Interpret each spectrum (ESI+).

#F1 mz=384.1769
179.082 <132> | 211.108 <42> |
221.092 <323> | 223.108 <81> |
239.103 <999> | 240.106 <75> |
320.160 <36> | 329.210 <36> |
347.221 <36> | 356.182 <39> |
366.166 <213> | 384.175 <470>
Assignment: Likely formula C17H25N3O7 ([M+H]+, ion C17H26N3O7+). Class: Carboxylic acids and derivatives. Confidence 0.85. tR 3.7 min.
Peaks: 179.082 C9H11N2O2+ | 211.108 C10H15N2O3+ | 221.092 C11H13N2O3+ | 223.108 C11H15N2O3+ | 239.103 C11H15N2O4+ | 366.166 C17H24N3O6+ (loss of H2O) | 384.175 C17H26N3O7+ precursor

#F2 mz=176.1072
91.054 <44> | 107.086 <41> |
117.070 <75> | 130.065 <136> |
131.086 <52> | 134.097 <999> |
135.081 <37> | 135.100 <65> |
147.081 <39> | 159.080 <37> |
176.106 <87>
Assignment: Ion formula C11H14NO+; adduct and structure open. Confidence 1.00. tR 3.3 min.
Peaks: 91.054 C7H7+ (loss of C4H7NO) | 107.086 C8H11+ (loss of C3H3NO) | 117.070 C9H9+ (loss of C2H5NO) | 130.065 C9H8N+ (loss of C2H6O) | 131.086 C10H11+ (loss of CH3NO) | 134.097 C9H12N+ (loss of C2H2O) | 176.106 C11H14NO+ precursor

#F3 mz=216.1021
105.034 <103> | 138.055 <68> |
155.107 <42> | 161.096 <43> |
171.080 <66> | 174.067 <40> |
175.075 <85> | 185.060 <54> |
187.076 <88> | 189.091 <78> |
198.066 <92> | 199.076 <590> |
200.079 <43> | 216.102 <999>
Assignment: Likely formula C13H13NO2 ([M+H]+, ion C13H14NO2+). Confidence 0.76. tR 3.5 min.
Peaks: 105.034 C7H5O+ | 138.055 C7H8NO2+ (loss of C6H6) | 161.096 C11H13O+ (loss of C2HNO) | 171.080 C12H11O+ (loss of CH3NO) | 175.075 C11H11O2+ (loss of C2H3N) | 185.060 C12H9O2+ (loss of CH5N) | 187.076 C12H11O2+ (loss of CH3N) | 189.091 C12H13O2+ (loss of HCN) | 199.076 C13H11O2+ (loss of NH3) | 216.102 C13H14NO2+ precursor

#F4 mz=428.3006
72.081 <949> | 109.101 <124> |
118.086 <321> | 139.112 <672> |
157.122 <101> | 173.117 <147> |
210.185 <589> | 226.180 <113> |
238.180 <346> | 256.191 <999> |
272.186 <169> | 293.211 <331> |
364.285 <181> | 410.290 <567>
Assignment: Likely formula C23H41NO6 ([M+H]+, ion C23H42NO6+). Class: Carboxylic acids and derivatives. Confidence 0.91. tR 4.4 min.
Peaks: 72.081 C4H10N+ | 109.101 C8H13+ | 118.086 C5H12NO2+ | 139.112 C9H15O+ | 157.122 C9H17O2+ | 173.117 C9H17O3+ | 210.185 C13H24NO+ | 226.180 C13H24NO2+ | 238.180 C14H24NO2+ | 256.191 C14H26NO3+ | 272.186 C14H26NO4+ | 293.211 C18H29O3+ | 364.285 C22H38NO3+ (loss of CH2O2 + H2O) | 410.290 C23H40NO5+ (loss of H2O)

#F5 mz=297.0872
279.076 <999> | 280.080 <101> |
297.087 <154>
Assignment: Likely formula C16H12N2O4 ([M+H]+, ion C16H13N2O4+). Confidence 0.76. tR 3.5 min.
Ranked candidates for C16H12N2O4 [M+H]+: 0.13 3-hydroxy-3-(3-hydroxy-2-oxo-1H-indol-3-yl)-1H-indol-2-one, O=C1Nc2ccccc2C1(O)C1(O)C(=O)Nc2ccccc21 | 0.87 not listed
Peaks: 279.076 C16H11N2O3+ (loss of H2O) | 297.087 C16H13N2O4+ precursor

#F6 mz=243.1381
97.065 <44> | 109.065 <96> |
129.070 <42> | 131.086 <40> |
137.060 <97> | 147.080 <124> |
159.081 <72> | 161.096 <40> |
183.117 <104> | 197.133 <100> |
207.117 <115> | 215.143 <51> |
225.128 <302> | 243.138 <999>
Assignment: Ion formula C16H19O2+; adduct and structure open. Confidence 1.00. tR 3.7 min.
Peaks: 97.065 C6H9O+ | 109.065 C7H9O+ | 129.070 C10H9+ | 131.086 C10H11+ | 137.060 C8H9O2+ | 147.080 C10H11O+ (loss of C6H8O) | 159.081 C11H11O+ (loss of C5H8O) | 161.096 C11H13O+ (loss of C5H6O) | 183.117 C14H15+ (loss of C2H4O2) | 197.133 C15H17+ (loss of CH2O2) | 207.117 C16H15+ (loss of 2 H2O) | 215.143 C15H19O+ (loss of CO) | 225.128 C16H17O+ (loss of H2O) | 243.138 C16H19O2+ precursor

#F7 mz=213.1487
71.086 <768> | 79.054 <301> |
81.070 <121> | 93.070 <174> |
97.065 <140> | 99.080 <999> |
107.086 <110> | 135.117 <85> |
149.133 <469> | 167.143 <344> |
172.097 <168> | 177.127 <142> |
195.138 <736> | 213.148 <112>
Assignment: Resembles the [M+H]+ spectrum of FA 18:2;O (m/z 297.2424); the precursor differs by -C6H12. Ion C12H21O3+, neutral C12H20O3. The formula is firmer than the structure. tR 4.1 min.
Peaks: 71.086 C5H11+ | 79.054 C6H7+ | 81.070 C6H9+ | 93.070 C7H9+ | 97.065 C6H9O+ | 99.080 C6H11O+ | 107.086 C8H11+ | 135.117 C10H15+ (loss of C2H6O3) | 149.133 C11H17+ (loss of CH2O2 + H2O) | 167.143 C11H19O+ (loss of CH2O2) | 177.127 C12H17O+ (loss of 2 H2O) | 195.138 C12H19O2+ (loss of H2O) | 213.148 C12H21O3+ precursor

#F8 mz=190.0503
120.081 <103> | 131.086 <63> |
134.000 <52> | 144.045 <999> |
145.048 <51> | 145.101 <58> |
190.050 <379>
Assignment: Likely formula C10H7NO3 ([M+H]+, ion C10H8NO3+). Confidence 0.93. tR 3.0 min.
Ranked candidates for C10H7NO3 [M+H]+: 0.07 Kynurenic acid, O=C(O)c1cc(=O)c2ccccc2[nH]1 | 0.05 3-Indoleglyoxylic acid, O=C(O)C(=O)c1c[nH]c2ccccc12 | 0.88 not listed
Peaks: 144.045 C9H6NO+ (loss of CH2O2) | 190.050 C10H8NO3+ precursor

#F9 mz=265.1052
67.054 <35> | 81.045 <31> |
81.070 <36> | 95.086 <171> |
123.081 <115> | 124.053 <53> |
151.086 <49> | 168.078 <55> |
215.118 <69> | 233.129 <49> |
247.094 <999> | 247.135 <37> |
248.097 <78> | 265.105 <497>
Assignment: Ion formula C12H18NaO5+; adduct and structure open. Another ion of the same compound would help confirm this. Confidence 0.91. tR 3.2 min.
Peaks: 95.086 C7H11+ | 123.081 C8H11O+ | 247.094 C12H16NaO4+ (loss of H2O) | 265.105 C12H18NaO5+ precursor

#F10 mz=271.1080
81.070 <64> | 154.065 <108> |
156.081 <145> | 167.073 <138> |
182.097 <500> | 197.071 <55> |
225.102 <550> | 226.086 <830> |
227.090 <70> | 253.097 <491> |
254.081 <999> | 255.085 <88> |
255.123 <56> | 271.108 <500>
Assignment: Ion formula C15H15N2O3+; adduct and structure open. Confidence 1.00. tR 3.5 min.
Peaks: 81.070 C6H9+ | 154.065 C11H8N+ | 156.081 C11H10N+ | 167.073 C12H9N+• | 182.097 C13H12N+ (loss of C2H3NO3) | 197.071 C12H9N2O+ (loss of C3H6O2) | 225.102 C14H13N2O+ (loss of CH2O2) | 226.086 C14H12NO2+ (loss of CH3NO) | 253.097 C15H13N2O2+ (loss of H2O) | 254.081 C15H12NO3+ (loss of NH3) | 271.108 C15H15N2O3+ precursor

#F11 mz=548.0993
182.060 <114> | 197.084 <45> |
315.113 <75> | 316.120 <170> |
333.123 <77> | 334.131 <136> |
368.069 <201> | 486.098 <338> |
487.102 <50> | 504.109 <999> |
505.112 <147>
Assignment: Unknown. tR 3.4 min.

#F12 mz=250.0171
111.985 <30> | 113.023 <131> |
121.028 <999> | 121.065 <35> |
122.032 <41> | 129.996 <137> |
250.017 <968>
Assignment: Likely formula C11H7NO4S ([M+H]+, ion C11H8NO4S+). Confidence 0.96. tR 3.7 min.
Ranked candidates for C11H7NO4S [M+H]+: 0.08 O=C(O)c1csc(C(=O)c2ccc(O)cc2)n1 (in silico) | 0.04 O=C(O)c1csc(C(=O)c2ccccc2O)n1 (in silico) | 0.88 not listed
Peaks: 113.023 C5H5O3+ | 121.028 C7H5O2+ | 129.996 C4H4NO2S+ | 250.017 C11H8NO4S+ precursor

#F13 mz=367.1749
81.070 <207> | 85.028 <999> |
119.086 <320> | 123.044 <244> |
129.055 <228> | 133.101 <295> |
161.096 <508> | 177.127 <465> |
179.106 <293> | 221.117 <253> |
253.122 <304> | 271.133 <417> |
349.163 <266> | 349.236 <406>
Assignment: Ion formula C19H27O7+; adduct and structure open. Confidence 0.98. tR 4.0 min.
Peaks: 81.070 C6H9+ | 85.028 C4H5O2+ | 119.086 C9H11+ | 123.044 C7H7O2+ | 129.055 C6H9O3+ | 161.096 C11H13O+ | 177.127 C12H17O+ | 179.106 C11H15O2+ | 221.117 C13H17O3+ | 253.122 C17H17O2+ | 271.133 C17H19O3+ (loss of C2H8O4)

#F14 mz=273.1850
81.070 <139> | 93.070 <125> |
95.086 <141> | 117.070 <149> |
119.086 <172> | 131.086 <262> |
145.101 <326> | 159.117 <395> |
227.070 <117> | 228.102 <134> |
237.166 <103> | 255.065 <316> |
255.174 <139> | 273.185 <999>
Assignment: Ion formula C18H25O2+; adduct and structure open. Confidence 1.00. tR 4.3 min.
Peaks: 81.070 C6H9+ | 93.070 C7H9+ | 95.086 C7H11+ | 117.070 C9H9+ | 119.086 C9H11+ | 131.086 C10H11+ | 145.101 C11H13+ | 159.117 C12H15+ | 255.174 C18H23O+ (loss of H2O) | 273.185 C18H25O2+ precursor

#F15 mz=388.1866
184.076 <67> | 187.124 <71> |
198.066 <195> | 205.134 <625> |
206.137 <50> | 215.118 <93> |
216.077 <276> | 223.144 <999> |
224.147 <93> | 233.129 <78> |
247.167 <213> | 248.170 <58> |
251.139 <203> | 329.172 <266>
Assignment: Ion formula C20H26N3O5+; adduct and structure open. Class: Benzene and substituted derivatives. Confidence 0.96. tR 3.8 min.
Peaks: 184.076 C12H10NO+ | 187.124 C12H15N2+ | 198.066 C11H8N3O+ | 205.134 C12H17N2O+ | 215.118 C13H15N2O+ | 216.077 C11H10N3O2+ | 223.144 C12H19N2O2+ | 233.129 C13H17N2O2+ | 251.139 C13H19N2O3+

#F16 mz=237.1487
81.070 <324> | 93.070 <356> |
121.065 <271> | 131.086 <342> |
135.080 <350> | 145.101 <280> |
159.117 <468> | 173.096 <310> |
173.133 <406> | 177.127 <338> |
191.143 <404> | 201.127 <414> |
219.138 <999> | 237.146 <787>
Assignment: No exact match. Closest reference: Dihydroartemisinin, CC1CCC2C(C)C(O)OC3OC4(C)CCC1C32OO4 ([M+H-2H2O]+ 249.1485), shifted by -12.0000 (-C). Ion formula C14H21O3+. The link is tentative. tR 3.8 min.
Peaks: 81.070 C6H9+ | 93.070 C7H9+ | 121.065 C8H9O+ | 131.086 C10H11+ | 135.080 C9H11O+ | 145.101 C11H13+ (loss of C3H8O3) | 159.117 C12H15+ (loss of C2H6O3) | 173.096 C12H13O+ (loss of C2H8O2) | 173.133 C13H17+ (loss of CH2O2 + H2O) | 177.127 C12H17O+ (loss of C2H4O2) | 191.143 C13H19O+ (loss of CH2O2) | 201.127 C14H17O+ (loss of 2 H2O) | 219.138 C14H19O2+ (loss of H2O) | 237.146 C14H21O3+ precursor

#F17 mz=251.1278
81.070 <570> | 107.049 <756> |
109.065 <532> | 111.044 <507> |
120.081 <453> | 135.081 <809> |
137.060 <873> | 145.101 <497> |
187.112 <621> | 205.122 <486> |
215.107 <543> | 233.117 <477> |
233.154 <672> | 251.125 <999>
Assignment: No annotation. tR 4.2 min.

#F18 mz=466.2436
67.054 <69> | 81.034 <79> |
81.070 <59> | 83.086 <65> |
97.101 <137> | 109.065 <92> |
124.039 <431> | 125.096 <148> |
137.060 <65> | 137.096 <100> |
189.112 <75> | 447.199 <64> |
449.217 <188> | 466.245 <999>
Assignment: Tentative composition C24H36NO8+. Confidence 0.88. tR 3.3 min.
Peaks: 67.054 C5H7+ | 81.034 C5H5O+ | 81.070 C6H9+ | 83.086 C6H11+ | 97.101 C7H13+ | 109.065 C7H9O+ | 124.039 C6H6NO2+ | 125.096 C8H13O+ | 137.060 C8H9O2+ | 137.096 C9H13O+ | 189.112 C9H17O4+ | 449.217 C24H33O8+ (loss of NH3) | 466.245 C24H36NO8+ precursor

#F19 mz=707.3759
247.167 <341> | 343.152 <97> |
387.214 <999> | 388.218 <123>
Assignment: Unassigned. tR 4.5 min.

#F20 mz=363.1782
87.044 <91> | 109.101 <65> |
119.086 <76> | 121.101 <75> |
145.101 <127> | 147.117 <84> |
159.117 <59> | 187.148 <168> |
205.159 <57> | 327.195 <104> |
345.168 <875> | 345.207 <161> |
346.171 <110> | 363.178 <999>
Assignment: Likely formula C18H28O6 ([M+Na]+, ion C18H28NaO6+). Confidence 0.90. tR 4.2 min.
Peaks: 87.044 C4H7O2+ | 109.101 C8H13+ | 119.086 C9H11+ | 145.101 C11H13+ | 147.117 C11H15+ | 159.117 C12H15+ | 187.148 C14H19+ | 205.159 C14H21O+ | 345.168 C18H26NaO5+ (loss of H2O) | 363.178 C18H28NaO6+ precursor

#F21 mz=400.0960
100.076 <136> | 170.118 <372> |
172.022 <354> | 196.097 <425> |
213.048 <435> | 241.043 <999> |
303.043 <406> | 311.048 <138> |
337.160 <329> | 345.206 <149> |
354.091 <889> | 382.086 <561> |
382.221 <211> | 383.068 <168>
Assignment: Likely formula C19H17N3O5S ([M+H]+, ion C19H18N3O5S+). Confidence 0.93. tR 3.8 min.
Peaks: 100.076 C5H10NO+ | 172.022 C10H6NS+ | 213.048 C12H9N2S+ | 241.043 C13H9N2OS+ | 303.043 C14H11N2O4S+ (loss of C5H7NO) | 311.048 C16H11N2O3S+ (loss of C3H7NO2) | 354.091 C18H16N3O3S+ (loss of CH2O2) | 382.086 C19H16N3O4S+ (loss of H2O)

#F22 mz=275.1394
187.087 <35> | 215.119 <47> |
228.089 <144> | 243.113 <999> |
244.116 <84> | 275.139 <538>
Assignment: Ion formula C15H19N2O3+; adduct and structure open. Confidence 0.99. tR 3.0 min.
Peaks: 215.119 C13H15N2O+ (loss of C2H4O2) | 228.089 C13H12N2O2+• | 243.113 C14H15N2O2+ (loss of CH4O) | 275.139 C15H19N2O3+ precursor

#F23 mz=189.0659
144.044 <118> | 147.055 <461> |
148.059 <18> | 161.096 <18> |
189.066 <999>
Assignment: Likely formula C10H8N2O2 ([M+H]+, ion C10H9N2O2+). Confidence 0.97. tR 3.3 min.
Peaks: 144.044 C9H6NO+ (loss of CH3NO) | 147.055 C8H7N2O+ (loss of C2H2O) | 189.066 C10H9N2O2+ precursor

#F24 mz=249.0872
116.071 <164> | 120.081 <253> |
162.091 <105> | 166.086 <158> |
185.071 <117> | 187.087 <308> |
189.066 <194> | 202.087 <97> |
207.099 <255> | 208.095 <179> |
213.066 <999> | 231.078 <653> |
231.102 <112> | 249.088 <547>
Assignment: Likely formula C12H12N2O4 ([M+H]+, ion C12H13N2O4+). Confidence 0.92. tR 2.9 min.
Ranked candidates for C12H12N2O4 [M+H]+: 0.10 O=C(O)CC(O)Cc1nc2ccccc2c(=O)[nH]1 (in silico) | 0.06 O=C(O)CCC1NC(=O)c2ccccc2NC1=O | 0.05 O=C1OC(C(O)CO)C2=C1Nc1ccccc1N2 | 0.05 CC(=O)C(=NNc1ccccc1C(=O)O)C(C)=O (in silico) | 0.74 not listed
Peaks: 120.081 C8H10N+ | 162.091 C10H12NO+ (loss of C2HNO3) | 166.086 C9H12NO2+ (loss of C3HNO2) | 185.071 C11H9N2O+ (loss of CH2O2 + H2O) | 187.087 C11H11N2O+ (loss of CH2O3) | 189.066 C10H9N2O2+ (loss of C2H4O2) | 213.066 C12H9N2O2+ (loss of 2 H2O) | 249.088 C12H13N2O4+ precursor

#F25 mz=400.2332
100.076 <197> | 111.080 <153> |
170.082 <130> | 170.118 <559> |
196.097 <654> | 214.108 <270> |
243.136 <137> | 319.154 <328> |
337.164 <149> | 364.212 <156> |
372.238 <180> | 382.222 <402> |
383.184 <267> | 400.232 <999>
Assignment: Ion formula C20H34NO7+; adduct and structure open. Confidence 0.93. tR 3.8 min.
Peaks: 100.076 C5H10NO+ | 111.080 C7H11O+ | 170.082 C8H12NO3+ | 170.118 C9H16NO2+ | 196.097 C10H14NO3+ | 214.108 C10H16NO4+ | 319.154 C18H23O5+ (loss of C2H11NO2) | 337.164 C18H25O6+ (loss of C2H9NO) | 364.212 C20H30NO5+ (loss of 2 H2O) | 372.238 C19H34NO6+ (loss of CO) | 382.222 C20H32NO6+ (loss of H2O) | 400.232 C20H34NO7+ precursor

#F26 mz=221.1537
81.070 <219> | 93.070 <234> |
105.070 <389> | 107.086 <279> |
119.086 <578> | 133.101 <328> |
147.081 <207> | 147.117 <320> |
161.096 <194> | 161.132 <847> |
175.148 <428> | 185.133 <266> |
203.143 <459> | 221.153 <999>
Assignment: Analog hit: 8a-methyl-3,5-dimethylidene-dodecahydronaphtho[2,3-b]furan-2-one | C=C1C(=O)OC2CC3(C)CCCC(=C)C3CC12 | [M+H]+ | delta -12.0000 | -C. So [M+H]+ of C14H20O2. The link is tentative. tR 4.5 min.
Peaks: 81.070 C6H9+ | 93.070 C7H9+ | 105.070 C8H9+ | 107.086 C8H11+ | 119.086 C9H11+ | 147.081 C10H11O+ (loss of C4H10O) | 147.117 C11H15+ (loss of C3H6O2) | 161.096 C11H13O+ (loss of C3H8O) | 161.132 C12H17+ (loss of C2H4O2) | 175.148 C13H19+ (loss of CH2O2) | 185.133 C14H17+ (loss of 2 H2O) | 203.143 C14H19O+ (loss of H2O) | 221.153 C14H21O2+ precursor

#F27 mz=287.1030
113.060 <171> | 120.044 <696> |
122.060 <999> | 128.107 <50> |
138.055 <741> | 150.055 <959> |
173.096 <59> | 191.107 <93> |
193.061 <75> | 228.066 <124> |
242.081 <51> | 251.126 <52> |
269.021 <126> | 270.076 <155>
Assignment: Ion formula C15H15N2O4+; adduct and structure open. Confidence 0.99. tR 3.7 min.
Peaks: 113.060 C6H9O2+ | 120.044 C7H6NO+ | 122.060 C7H8NO+ | 138.055 C7H8NO2+ | 150.055 C8H8NO2+ | 173.096 C12H13O+ | 191.107 C12H15O2+ (loss of C3N2O2) | 193.061 C9H9N2O3+ (loss of C6H6O) | 228.066 C13H10NO3+ (loss of C2H5NO) | 242.081 C14H12NO3+ (loss of CH3NO) | 270.076 C15H12NO4+ (loss of NH3)

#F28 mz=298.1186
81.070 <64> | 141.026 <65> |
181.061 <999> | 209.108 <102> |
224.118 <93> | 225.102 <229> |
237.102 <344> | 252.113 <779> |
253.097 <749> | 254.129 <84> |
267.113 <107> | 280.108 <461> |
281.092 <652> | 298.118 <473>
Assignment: Ion formula C16H16N3O3+; adduct and structure open. Confidence 1.00. tR 3.2 min.
Peaks: 81.070 C6H9+ | 181.061 C8H9N2O3+ | 209.108 C14H13N2+ (loss of C2H3NO3) | 224.118 C14H14N3+ (loss of C2H2O3) | 225.102 C14H13N2O+ (loss of C2H3NO2) | 237.102 C15H13N2O+ (loss of CH3NO2) | 252.113 C15H14N3O+ (loss of CH2O2) | 253.097 C15H13N2O2+ (loss of CH3NO) | 254.129 C15H16N3O+ (loss of CO2) | 280.108 C16H14N3O2+ (loss of H2O) | 281.092 C16H13N2O3+ (loss of NH3) | 298.118 C16H16N3O3+ precursor

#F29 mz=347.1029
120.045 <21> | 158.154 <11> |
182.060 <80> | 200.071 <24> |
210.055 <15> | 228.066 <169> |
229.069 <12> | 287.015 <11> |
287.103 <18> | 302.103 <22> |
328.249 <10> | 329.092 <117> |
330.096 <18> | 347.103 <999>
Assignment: Ion formula C20H15N2O4+; adduct and structure open. Confidence 0.96. tR 3.1 min.
Peaks: 120.045 C7H6NO+ | 182.060 C12H8NO+ | 200.071 C12H10NO2+ | 210.055 C13H8NO2+ | 228.066 C13H10NO3+ | 329.092 C20H13N2O3+ (loss of H2O) | 347.103 C20H15N2O4+ precursor

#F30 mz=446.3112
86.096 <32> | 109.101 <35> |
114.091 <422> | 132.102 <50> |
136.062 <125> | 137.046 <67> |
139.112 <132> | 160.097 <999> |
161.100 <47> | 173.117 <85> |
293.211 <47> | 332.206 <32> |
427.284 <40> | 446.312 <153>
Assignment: Ion formula C23H44NO7+; adduct and structure open. Another ion of the same compound would help confirm this. Confidence 0.90. tR 4.4 min.
Peaks: 114.091 C6H12NO+ | 132.102 C6H14NO2+ | 139.112 C9H15O+ | 160.097 C7H14NO3+ | 173.117 C9H17O3+ | 446.312 C23H44NO7+ precursor

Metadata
Sample origin: Alternaria
MS platform: Q Exactive
Study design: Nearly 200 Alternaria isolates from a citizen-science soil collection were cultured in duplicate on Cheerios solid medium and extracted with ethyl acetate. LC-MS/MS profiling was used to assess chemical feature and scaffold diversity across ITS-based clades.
Time: 3 weeks
Method: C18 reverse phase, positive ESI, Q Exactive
Material: fungal culture extract
Extract: ethyl acetate
Study: Chemical and Genetic Fungal Diversity
